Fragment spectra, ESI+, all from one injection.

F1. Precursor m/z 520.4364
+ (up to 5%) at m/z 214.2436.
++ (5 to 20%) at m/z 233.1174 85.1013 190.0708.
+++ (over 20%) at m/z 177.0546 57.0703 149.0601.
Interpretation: Likely formula C32H54O4 ([M+NH4]+, ion C32H58NO4+). Eluted at 11.6 min.

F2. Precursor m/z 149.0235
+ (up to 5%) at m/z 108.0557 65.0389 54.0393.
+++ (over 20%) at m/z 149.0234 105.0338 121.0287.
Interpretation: Ion formula C8H5O3+; adduct and structure open. Eluted at 10.9 min.

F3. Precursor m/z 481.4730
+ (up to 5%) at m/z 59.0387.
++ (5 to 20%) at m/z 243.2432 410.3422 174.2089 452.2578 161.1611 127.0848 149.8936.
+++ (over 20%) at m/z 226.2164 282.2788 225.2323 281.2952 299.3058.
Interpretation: Likely formula C30H60N2O2 ([M+H]+, ion C30H61N2O2+). Eluted at 11.6 min.
Ranked candidates for C30H60N2O2 [M+H]+: 0.18 CCCCCCCCCCCCCCCC(=O)NCCNC(=O)CCCCCCCCCCC (in silico); 0.82 not listed

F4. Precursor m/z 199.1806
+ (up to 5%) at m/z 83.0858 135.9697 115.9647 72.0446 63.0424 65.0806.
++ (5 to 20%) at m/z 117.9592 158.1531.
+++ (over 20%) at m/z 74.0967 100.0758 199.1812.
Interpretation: Likely formula C11H22N2O ([M+H]+, ion C11H23N2O+). Class: Organic carbonic acids and derivatives. Eluted at 10.7 min.
Ranked candidates for C11H22N2O [M+H]+: 0.20 3-cyclohexyl-1,1-diethylurea, CCN(CC)C(=O)NC1CCCCC1; 0.80 not listed

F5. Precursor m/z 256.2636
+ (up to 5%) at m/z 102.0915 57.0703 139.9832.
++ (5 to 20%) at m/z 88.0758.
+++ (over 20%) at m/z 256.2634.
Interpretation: Likely formula C16H33NO ([M+H]+, ion C16H34NO+). Eluted at 10.8 min.
Ranked candidates for C16H33NO [M+H]+: 0.37 4-Dodecylmorpholine, CCCCCCCCCCCCN1CCOCC1; 0.14 Palmitamide, CCCCCCCCCCCCCCCC(N)=O; 0.49 not listed

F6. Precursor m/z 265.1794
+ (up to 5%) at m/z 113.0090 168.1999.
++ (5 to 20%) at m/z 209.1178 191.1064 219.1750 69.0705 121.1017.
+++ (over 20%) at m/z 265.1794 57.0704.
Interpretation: Ion formula C16H25O3+; adduct and structure open. Eluted at 10.4 min.

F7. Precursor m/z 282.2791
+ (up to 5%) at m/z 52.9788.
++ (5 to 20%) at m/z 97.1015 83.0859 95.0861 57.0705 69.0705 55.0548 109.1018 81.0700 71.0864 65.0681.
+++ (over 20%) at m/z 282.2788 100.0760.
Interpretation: Ion formula C18H36NO+; adduct and structure open. Eluted at 10.5 min.

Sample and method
Mass spectrometer: Q Exactive
Study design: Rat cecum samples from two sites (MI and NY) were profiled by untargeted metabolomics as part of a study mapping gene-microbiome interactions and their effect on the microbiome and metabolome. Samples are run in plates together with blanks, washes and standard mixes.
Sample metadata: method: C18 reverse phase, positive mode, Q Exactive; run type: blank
Data set: CMI - SEED - Cecum Metabolomics
Accession: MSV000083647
